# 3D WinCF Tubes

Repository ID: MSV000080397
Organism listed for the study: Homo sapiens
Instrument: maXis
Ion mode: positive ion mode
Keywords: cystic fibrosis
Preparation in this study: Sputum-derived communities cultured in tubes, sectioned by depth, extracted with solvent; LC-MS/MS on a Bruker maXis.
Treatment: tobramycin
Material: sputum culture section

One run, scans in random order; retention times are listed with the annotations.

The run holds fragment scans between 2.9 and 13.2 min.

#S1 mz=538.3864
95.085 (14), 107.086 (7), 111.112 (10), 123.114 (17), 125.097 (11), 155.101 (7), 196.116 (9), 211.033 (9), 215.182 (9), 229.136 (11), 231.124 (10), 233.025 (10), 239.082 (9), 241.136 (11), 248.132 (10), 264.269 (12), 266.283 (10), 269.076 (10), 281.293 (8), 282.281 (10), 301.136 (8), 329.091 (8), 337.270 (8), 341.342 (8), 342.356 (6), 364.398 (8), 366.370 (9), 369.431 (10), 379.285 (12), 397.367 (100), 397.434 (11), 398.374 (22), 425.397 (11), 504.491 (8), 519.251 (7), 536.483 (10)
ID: Level 3: LPE 22:0 | C27H56NO7P | [M+H]+. RT = 522 s

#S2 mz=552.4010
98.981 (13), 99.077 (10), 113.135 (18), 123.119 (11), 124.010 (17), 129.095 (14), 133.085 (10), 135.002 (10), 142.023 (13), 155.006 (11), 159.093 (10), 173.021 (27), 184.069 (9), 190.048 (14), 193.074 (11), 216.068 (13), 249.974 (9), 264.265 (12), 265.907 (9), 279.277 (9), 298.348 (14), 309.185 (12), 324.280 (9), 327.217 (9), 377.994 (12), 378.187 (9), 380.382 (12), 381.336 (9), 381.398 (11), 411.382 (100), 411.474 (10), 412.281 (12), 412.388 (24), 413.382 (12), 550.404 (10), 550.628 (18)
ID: Ion formula probably C28H59NO7P+. Estimated probability 0.81. RT = 560 s

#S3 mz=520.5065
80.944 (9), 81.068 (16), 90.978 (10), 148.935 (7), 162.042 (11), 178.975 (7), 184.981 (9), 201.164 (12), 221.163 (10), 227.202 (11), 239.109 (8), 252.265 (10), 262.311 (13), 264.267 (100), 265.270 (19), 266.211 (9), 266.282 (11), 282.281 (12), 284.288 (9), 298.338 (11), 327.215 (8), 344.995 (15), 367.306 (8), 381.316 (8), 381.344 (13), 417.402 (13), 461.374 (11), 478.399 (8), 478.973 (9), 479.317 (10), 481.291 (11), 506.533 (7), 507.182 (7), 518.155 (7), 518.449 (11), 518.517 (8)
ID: [M+H-H2O]+ of Cer 18:1;O2/16:0, C34H67NO3 (rule-based lipid annotation). RT = 754 s

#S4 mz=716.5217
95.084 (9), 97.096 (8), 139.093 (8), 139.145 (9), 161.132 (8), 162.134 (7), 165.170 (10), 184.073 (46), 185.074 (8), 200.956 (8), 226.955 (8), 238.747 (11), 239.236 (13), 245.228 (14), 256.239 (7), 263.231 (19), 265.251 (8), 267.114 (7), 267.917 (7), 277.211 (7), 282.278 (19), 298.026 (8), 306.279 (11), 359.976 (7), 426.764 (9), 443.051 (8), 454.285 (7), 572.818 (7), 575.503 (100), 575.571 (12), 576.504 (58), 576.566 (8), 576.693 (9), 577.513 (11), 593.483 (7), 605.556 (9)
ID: Ion formula C39H75NO8P+; adduct and structure open. Estimated probability 1.00. RT = 789 s

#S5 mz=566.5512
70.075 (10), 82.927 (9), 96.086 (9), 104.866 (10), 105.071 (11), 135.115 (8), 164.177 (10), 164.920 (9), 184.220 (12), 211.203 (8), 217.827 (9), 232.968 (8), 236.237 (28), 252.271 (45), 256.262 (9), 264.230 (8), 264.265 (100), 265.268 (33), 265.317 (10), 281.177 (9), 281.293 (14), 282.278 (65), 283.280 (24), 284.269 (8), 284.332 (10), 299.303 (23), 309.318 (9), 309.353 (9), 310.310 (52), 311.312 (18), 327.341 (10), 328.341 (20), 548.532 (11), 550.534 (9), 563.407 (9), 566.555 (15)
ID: Head-group and chain ions give ceramide: Cer 18:1;O2/18:0, C36H71NO3, [M+H]+. RT = 674 s

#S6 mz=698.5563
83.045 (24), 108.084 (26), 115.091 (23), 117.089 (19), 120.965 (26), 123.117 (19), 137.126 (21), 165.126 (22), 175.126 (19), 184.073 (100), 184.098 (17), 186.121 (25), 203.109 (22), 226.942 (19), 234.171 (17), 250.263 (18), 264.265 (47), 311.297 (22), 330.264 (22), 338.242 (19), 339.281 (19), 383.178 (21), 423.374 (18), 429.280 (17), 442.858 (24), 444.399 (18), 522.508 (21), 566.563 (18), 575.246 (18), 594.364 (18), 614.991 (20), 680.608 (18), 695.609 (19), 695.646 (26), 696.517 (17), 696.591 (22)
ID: Head-group and chain ions give hexosylceramide: HexCer 18:1;O2/16:1, C40H75NO8, [M+H]+. RT = 640 s

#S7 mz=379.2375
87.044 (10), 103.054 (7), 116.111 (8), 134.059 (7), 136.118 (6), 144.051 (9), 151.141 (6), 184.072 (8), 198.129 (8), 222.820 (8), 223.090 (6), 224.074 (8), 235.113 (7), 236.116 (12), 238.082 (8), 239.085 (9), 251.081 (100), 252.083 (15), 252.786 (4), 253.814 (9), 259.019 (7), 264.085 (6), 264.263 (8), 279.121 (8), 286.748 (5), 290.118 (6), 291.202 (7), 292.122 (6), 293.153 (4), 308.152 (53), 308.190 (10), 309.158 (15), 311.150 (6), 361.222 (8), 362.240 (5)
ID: C24H31N2O2+; most likely C24H30N2O2 as [M+H]+. No structure assigned. Class: Anthracenes. Estimated probability 0.95. RT = 574 s.
Ranked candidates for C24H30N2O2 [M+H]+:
  1,4-bis(pentylamino)anthracene-9,10-dione, CCCCCNc1ccc(NCCCCC)c2c1C(=O)c1ccccc1C2=O, p=0.38
  CCCCCNc1ccc(NCCC(C)C)c2c1C(=O)c1ccccc1C2=O (in silico), p=0.05
  1,4-bis(3-methylbutylamino)anthracene-9,10-dione, CC(C)CCNc1ccc(NCCC(C)C)c2c1C(=O)c1ccccc1C2=O, p=0.03
  not listed, p=0.54

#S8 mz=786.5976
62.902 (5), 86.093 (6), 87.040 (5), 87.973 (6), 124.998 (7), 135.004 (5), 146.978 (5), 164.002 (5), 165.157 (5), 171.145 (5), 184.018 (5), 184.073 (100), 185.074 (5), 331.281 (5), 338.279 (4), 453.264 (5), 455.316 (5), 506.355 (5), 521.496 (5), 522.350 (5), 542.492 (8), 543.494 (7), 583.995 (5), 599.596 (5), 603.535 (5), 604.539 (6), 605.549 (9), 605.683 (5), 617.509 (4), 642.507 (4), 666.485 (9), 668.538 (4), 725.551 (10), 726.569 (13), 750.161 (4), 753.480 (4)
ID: Ion formula C44H85NO8P+; adduct and structure open. Estimated probability 0.96. RT = 499 s

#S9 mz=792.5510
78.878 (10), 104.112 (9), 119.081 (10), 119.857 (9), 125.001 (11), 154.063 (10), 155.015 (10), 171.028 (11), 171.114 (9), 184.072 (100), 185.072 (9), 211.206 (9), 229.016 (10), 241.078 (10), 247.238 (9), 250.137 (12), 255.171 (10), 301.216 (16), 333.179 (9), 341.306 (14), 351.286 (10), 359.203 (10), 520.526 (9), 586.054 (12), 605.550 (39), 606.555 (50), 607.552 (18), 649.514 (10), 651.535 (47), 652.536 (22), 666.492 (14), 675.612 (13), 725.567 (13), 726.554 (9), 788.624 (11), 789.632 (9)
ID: Ion formula probably C45H79NO8P+. Estimated probability 0.74. RT = 596 s
